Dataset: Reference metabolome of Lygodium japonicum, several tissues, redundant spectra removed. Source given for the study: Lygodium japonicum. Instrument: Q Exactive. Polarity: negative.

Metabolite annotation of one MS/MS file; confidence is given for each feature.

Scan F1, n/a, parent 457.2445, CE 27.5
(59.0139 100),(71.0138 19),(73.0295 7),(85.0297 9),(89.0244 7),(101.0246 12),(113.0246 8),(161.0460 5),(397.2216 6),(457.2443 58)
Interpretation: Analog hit: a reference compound | CC1=CC2C(CC1OC1OC(CO)C(O)C(O)C1O)C(C)CC(=O)C2C(C)C | [M+HCOO]- | delta +14.0157 | +CH2. That gives C22H36O7 ([M+HCOO]-). Most simply one more CH2 (methylated form or homolog), position undetermined. The scaffold is a hypothesis.
Assigned peaks: 59.0139: C2H3O2-; 71.0138: C3H3O2-; 73.0295: C3H5O2-; 85.0297: C4H5O2-; 89.0244: C3H5O3-; 101.0246: C4H5O3-; 113.0246: C5H5O3-; 161.0460: C6H9O5-; 457.2443: precursor

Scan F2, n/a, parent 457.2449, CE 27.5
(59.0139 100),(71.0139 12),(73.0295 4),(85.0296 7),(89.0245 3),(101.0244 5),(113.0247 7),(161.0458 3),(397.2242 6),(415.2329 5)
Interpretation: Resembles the [M+HCOO]- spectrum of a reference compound (CC1=CC2C(CC1OC1OC(CO)C(O)C(O)C1O)C(C)CC(=O)C2C(C)C, m/z 443.2287); the precursor differs by +CH2. Formula C22H36O7, [M+HCOO]-. Most simply one more CH2 (methylated form or homolog), position undetermined.
Assigned peaks: 59.0139: C2H3O2-; 71.0139: C3H3O2-; 73.0295: C3H5O2-; 85.0296: C4H5O2-; 89.0245: C3H5O3-; 101.0244: C4H5O3-; 113.0247: C5H5O3-; 161.0458: C6H9O5-; 397.2242: C21H33O7- loss of C2H4O2

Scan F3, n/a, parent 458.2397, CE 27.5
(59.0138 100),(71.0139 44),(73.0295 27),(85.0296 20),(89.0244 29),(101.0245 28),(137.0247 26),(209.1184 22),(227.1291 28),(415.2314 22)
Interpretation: Composition C22H36NO9-; not identified further.
Assigned peaks: 59.0138: C2H3O2-; 71.0139: C3H3O2-; 73.0295: C3H5O2-; 85.0296: C4H5O2-; 89.0244: C3H5O3-; 101.0245: C4H5O3-; 137.0247: C7H5O3-; 209.1184: C12H17O3-; 227.1291: C12H19O4-

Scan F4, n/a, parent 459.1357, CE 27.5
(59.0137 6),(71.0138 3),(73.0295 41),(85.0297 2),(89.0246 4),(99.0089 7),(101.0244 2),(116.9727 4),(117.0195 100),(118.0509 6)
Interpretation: Best ion formula, uncertain: C16H27O15-.
Assigned peaks: 59.0137: C2H3O2-; 73.0295: C3H5O2-; 99.0089: C4H3O3-; 117.0195: C4H5O4-

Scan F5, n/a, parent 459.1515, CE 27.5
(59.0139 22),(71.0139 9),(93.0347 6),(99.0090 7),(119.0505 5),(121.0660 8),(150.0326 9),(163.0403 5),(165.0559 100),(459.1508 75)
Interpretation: Likely formula C20H28O12 ([M-H]-, ion C20H27O12-). Likely class: Organooxygen compounds.
Assigned peaks: 59.0139: C2H3O2-; 71.0139: C3H3O2-; 93.0347: C6H5O-; 99.0090: C4H3O3-; 119.0505: C8H7O-; 121.0660: C8H9O-; 163.0403: C9H7O3-; 165.0559: C9H9O3-; 459.1508: precursor

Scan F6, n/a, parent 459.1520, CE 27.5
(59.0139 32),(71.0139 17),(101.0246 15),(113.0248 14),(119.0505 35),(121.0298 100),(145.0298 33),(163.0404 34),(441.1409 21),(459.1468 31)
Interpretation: Likely formula C20H28O12 ([M-H]-, ion C20H27O12-).
Assigned peaks: 59.0139: C2H3O2-; 71.0139: C3H3O2-; 101.0246: C4H5O3-; 113.0248: C5H5O3-; 119.0505: C8H7O-; 121.0298: C7H5O2-; 145.0298: C9H5O2-; 163.0404: C9H7O3-; 441.1409: C20H25O11- loss of H2O; 459.1468: precursor

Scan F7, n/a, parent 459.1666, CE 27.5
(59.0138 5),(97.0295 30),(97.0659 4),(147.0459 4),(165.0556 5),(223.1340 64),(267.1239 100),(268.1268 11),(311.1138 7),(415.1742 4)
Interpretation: Best ion formula, uncertain: C24H27O9-.
Assigned peaks: 59.0138: C2H3O2-; 97.0295: C5H5O2-; 147.0459: C9H7O2-; 165.0556: C9H9O3-; 223.1340: C13H19O3-; 267.1239: C14H19O5- loss of C10H8O4; 311.1138: C15H19O7- loss of C9H8O2

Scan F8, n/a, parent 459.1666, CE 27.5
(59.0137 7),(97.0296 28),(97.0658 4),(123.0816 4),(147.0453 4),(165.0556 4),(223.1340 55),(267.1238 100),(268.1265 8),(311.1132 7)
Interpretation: Best ion formula, uncertain: C24H27O9-.
Assigned peaks: 59.0137: C2H3O2-; 97.0296: C5H5O2-; 97.0658: C6H9O-; 123.0816: C8H11O-; 223.1340: C13H19O3-; 267.1238: C14H19O5- loss of C10H8O4

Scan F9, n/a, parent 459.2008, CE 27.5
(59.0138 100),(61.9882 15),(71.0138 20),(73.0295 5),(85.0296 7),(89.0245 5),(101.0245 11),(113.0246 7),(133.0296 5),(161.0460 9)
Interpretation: Composition C19H36ClO10-; not identified further.
Assigned peaks: 59.0138: C2H3O2-; 71.0138: C3H3O2-; 73.0295: C3H5O2-; 85.0296: C4H5O2-; 89.0245: C3H5O3-; 101.0245: C4H5O3-; 113.0246: C5H5O3-; 133.0296: C8H5O2-; 161.0460: C6H9O5-

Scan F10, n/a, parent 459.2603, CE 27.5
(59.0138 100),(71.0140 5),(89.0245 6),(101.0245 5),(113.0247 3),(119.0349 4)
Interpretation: Composition C23H39O9-; not identified further.
Assigned peaks: 59.0138: C2H3O2-; 71.0140: C3H3O2-; 89.0245: C3H5O3-; 101.0245: C4H5O3-; 119.0349: C4H7O4-

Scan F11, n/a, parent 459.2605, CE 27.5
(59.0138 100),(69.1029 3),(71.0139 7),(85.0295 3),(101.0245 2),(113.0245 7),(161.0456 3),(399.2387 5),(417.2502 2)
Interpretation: Likely formula C23H40O9 ([M-H]-, ion C23H39O9-).
Assigned peaks: 59.0138: C2H3O2-; 71.0139: C3H3O2-; 113.0245: C5H5O3-; 399.2387: C21H35O7- loss of C2H4O2

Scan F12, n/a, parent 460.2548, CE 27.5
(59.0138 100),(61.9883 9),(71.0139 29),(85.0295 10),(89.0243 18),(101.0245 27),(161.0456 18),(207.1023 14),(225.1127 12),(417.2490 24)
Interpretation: Composition C22H38NO9-; not identified further.
Assigned peaks: 59.0138: C2H3O2-; 71.0139: C3H3O2-; 85.0295: C4H5O2-; 89.0243: C3H5O3-; 101.0245: C4H5O3-; 161.0456: C6H9O5-; 207.1023: C12H15O3-; 417.2490: C21H37O8- loss of HNCO

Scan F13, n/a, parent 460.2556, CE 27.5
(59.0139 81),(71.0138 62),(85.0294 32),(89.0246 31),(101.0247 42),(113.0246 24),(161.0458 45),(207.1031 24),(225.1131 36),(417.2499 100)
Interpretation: Composition C22H38NO9-; not identified further.
Assigned peaks: 59.0139: C2H3O2-; 71.0138: C3H3O2-; 85.0294: C4H5O2-; 89.0246: C3H5O3-; 101.0247: C4H5O3-; 113.0246: C5H5O3-; 161.0458: C6H9O5-; 207.1031: C12H15O3-; 225.1131: C12H17O4-; 417.2499: C21H37O8- loss of HNCO

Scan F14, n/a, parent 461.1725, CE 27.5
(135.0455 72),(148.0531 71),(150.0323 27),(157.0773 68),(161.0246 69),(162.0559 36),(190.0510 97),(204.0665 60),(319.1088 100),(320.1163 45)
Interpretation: Likely formula C26H26N2O6 ([M-H]-, ion C26H25N2O6-). Likely class: Carboxylic acids and derivatives.
Assigned peaks: 135.0455: C8H7O2-; 148.0531: C9H8O2-•; 150.0323: C8H6O3-•; 157.0773: C10H9N2-; 161.0246: C9H5O3-; 162.0559: C9H8NO2-; 190.0510: C10H8NO3-; 204.0665: C11H10NO3-; 319.1088: C19H15N2O3- loss of C7H10O3

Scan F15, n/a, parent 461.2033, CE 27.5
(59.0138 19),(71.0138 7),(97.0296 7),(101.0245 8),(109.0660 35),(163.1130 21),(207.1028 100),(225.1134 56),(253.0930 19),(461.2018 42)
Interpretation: Likely formula C21H34O11 ([M-H]-, ion C21H33O11-).
Assigned peaks: 59.0138: C2H3O2-; 71.0138: C3H3O2-; 97.0296: C5H5O2-; 101.0245: C4H5O3-; 109.0660: C7H9O-; 163.1130: C11H15O-; 207.1028: C12H15O3-; 225.1134: C12H17O4-; 253.0930: C9H17O8-; 461.2018: precursor

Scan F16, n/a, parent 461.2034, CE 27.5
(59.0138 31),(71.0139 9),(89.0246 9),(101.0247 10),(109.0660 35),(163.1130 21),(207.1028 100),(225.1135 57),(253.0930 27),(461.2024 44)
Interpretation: Composition C21H33O11-; not identified further.
Assigned peaks: 59.0138: C2H3O2-; 71.0139: C3H3O2-; 89.0246: C3H5O3-; 101.0247: C4H5O3-; 109.0660: C7H9O-; 163.1130: C11H15O-; 207.1028: C12H15O3-; 225.1135: C12H17O4-; 253.0930: C9H17O8-; 461.2024: precursor

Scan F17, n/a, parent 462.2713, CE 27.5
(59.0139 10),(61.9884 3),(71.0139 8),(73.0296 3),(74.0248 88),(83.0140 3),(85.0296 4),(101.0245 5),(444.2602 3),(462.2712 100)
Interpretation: Likely formula C22H41NO9 ([M-H]-, ion C22H40NO9-). Likely class: Fatty Acyls.
Assigned peaks: 59.0139: C2H3O2-; 71.0139: C3H3O2-; 74.0248: C2H4NO2-; 85.0296: C4H5O2-; 101.0245: C4H5O3-; 462.2712: precursor
Chance of each structure for C22H41NO9 [M-H]-: O=C(O)CNC(=O)CCCCCCCCCCCCCOC1OC(CO)C(O)C(O)C1O (in silico): 18%; none of these: 82%

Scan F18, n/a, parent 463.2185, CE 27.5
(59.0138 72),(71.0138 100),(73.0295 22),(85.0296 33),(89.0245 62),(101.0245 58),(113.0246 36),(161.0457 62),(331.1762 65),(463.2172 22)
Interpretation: Likely formula C21H36O11 ([M-H]-, ion C21H35O11-). Likely class: Prenol lipids.
Assigned peaks: 59.0138: C2H3O2-; 71.0138: C3H3O2-; 73.0295: C3H5O2-; 85.0296: C4H5O2-; 89.0245: C3H5O3-; 101.0245: C4H5O3-; 113.0246: C5H5O3-; 161.0457: C6H9O5-; 331.1762: C16H27O7- loss of C5H8O4; 463.2172: precursor

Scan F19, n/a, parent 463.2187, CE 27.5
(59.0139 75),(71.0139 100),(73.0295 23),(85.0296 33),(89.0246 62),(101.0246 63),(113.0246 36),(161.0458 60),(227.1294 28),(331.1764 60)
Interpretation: Likely formula C21H36O11 ([M-H]-, ion C21H35O11-). Likely class: Prenol lipids.
Assigned peaks: 59.0139: C2H3O2-; 71.0139: C3H3O2-; 73.0295: C3H5O2-; 85.0296: C4H5O2-; 89.0246: C3H5O3-; 101.0246: C4H5O3-; 113.0246: C5H5O3-; 161.0458: C6H9O5-; 227.1294: C12H19O4-; 331.1764: C16H27O7- loss of C5H8O4

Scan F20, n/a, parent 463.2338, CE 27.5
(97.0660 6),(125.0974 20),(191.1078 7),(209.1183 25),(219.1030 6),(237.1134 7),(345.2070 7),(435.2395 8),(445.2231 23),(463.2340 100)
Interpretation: Composition C25H35O8-; not identified further.
Assigned peaks: 97.0660: C6H9O-; 125.0974: C8H13O-; 191.1078: C12H15O2-; 209.1183: C12H17O3-; 219.1030: C13H15O3-; 237.1134: C13H17O4-; 345.2070: C21H29O4- loss of C4H6O4; 435.2395: C24H35O7- loss of CO; 445.2231: C25H33O7- loss of H2O; 463.2340: precursor

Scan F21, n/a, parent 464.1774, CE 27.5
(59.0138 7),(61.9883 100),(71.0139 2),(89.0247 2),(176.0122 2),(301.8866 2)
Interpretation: Level 4: C19H30NO12-.
Assigned peaks: 59.0138: C2H3O2-

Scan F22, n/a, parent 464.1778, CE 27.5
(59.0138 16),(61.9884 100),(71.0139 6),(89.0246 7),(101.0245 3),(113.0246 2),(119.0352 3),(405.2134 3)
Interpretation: Formula only (level 4): ion C19H30NO12-; adduct uncertain.
Assigned peaks: 59.0138: C2H3O2-; 71.0139: C3H3O2-; 89.0246: C3H5O3-

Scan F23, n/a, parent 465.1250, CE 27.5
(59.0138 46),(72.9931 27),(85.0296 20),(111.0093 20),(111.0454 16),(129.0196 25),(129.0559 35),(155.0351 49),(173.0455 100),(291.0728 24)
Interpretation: Best ion formula, uncertain: C18H25O14-.
Assigned peaks: 59.0138: C2H3O2-; 72.9931: C2HO3-; 85.0296: C4H5O2-; 111.0093: C5H3O3-; 111.0454: C6H7O2-; 129.0196: C5H5O4-; 129.0559: C6H9O3-; 155.0351: C7H7O4-; 173.0455: C7H9O5-; 291.0728: C11H15O9- loss of C7H10O5

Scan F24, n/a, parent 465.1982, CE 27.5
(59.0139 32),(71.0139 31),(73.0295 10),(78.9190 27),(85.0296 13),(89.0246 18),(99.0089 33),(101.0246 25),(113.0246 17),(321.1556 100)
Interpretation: Best ion formula, uncertain: C20H33O12-.
Assigned peaks: 59.0139: C2H3O2-; 71.0139: C3H3O2-; 73.0295: C3H5O2-; 85.0296: C4H5O2-; 89.0246: C3H5O3-; 99.0089: C4H3O3-; 101.0246: C4H5O3-; 113.0246: C5H5O3-; 321.1556: C14H25O8- loss of C6H8O4

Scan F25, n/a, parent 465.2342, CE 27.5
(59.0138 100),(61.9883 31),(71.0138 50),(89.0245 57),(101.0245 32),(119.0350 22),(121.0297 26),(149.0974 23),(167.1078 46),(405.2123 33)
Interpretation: Composition C21H37O11-; not identified further.
Assigned peaks: 59.0138: C2H3O2-; 71.0138: C3H3O2-; 89.0245: C3H5O3-; 101.0245: C4H5O3-; 119.0350: C4H7O4-; 121.0297: C7H5O2-; 149.0974: C10H13O-; 167.1078: C10H15O2-

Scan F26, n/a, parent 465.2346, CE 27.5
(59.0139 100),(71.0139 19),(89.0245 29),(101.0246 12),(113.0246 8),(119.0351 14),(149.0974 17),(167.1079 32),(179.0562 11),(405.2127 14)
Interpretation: Composition C21H37O11-; not identified further.
Assigned peaks: 59.0139: C2H3O2-; 71.0139: C3H3O2-; 89.0245: C3H5O3-; 101.0246: C4H5O3-; 113.0246: C5H5O3-; 119.0351: C4H7O4-; 149.0974: C10H13O-; 167.1079: C10H15O2-; 179.0562: C6H11O6-; 405.2127: C19H33O9- loss of C2H4O2

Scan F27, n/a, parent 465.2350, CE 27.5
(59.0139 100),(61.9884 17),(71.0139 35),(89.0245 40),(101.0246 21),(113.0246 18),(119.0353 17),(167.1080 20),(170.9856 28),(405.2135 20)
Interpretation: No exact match. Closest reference: a known compound, CC(O)C=CC1(O)C(C)C(OC2OC(CO)C(O)C(O)C2O)C(O)CC1(C)C ([M+HCOO]- 451.2185), shifted by +14.0157 (+CH2). Formula C20H36O9, [M+HCOO]-. The formula is firmer than the structure.
Assigned peaks: 59.0139: C2H3O2-; 71.0139: C3H3O2-; 89.0245: C3H5O3-; 101.0246: C4H5O3-; 113.0246: C5H5O3-; 119.0353: C4H7O4-; 405.2135: C19H33O9- loss of C2H4O2

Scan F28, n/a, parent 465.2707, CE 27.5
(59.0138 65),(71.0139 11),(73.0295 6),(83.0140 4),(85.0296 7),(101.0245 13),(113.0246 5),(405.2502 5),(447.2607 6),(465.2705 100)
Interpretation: Level 3: related to the [M+CH3COO]- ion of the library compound, CC(O)C=CC1C(C)C(OC2OC(CO)C(O)C(O)C2O)C(O)CC1(C)C, with +CH4 (+16.0313 Da). Ion C22H41O10-, neutral C20H38O8. The scaffold is a hypothesis.
Assigned peaks: 59.0138: C2H3O2-; 71.0139: C3H3O2-; 73.0295: C3H5O2-; 83.0140: C4H3O2-; 85.0296: C4H5O2-; 101.0245: C4H5O3-; 113.0246: C5H5O3-; 405.2502: C20H37O8- loss of C2H4O2; 465.2705: precursor

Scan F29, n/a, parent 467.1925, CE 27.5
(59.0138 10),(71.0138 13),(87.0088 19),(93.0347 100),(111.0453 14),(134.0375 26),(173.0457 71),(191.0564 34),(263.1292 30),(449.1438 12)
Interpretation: Likely formula C23H32O10 ([M-H]-, ion C23H31O10-).
Assigned peaks: 59.0138: C2H3O2-; 71.0138: C3H3O2-; 87.0088: C3H3O3-; 93.0347: C6H5O-; 111.0453: C6H7O2-; 134.0375: C8H6O2-•; 173.0457: C7H9O5-; 191.0564: C7H11O6-; 263.1292: C15H19O4-

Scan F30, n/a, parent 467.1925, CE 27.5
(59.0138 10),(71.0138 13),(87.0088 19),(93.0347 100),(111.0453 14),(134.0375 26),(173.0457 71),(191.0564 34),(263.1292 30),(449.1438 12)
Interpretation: Likely formula C23H32O10 ([M-H]-, ion C23H31O10-).
Assigned peaks: 59.0138: C2H3O2-; 71.0138: C3H3O2-; 87.0088: C3H3O3-; 93.0347: C6H5O-; 111.0453: C6H7O2-; 134.0375: C8H6O2-•; 173.0457: C7H9O5-; 191.0564: C7H11O6-; 263.1292: C15H19O4-
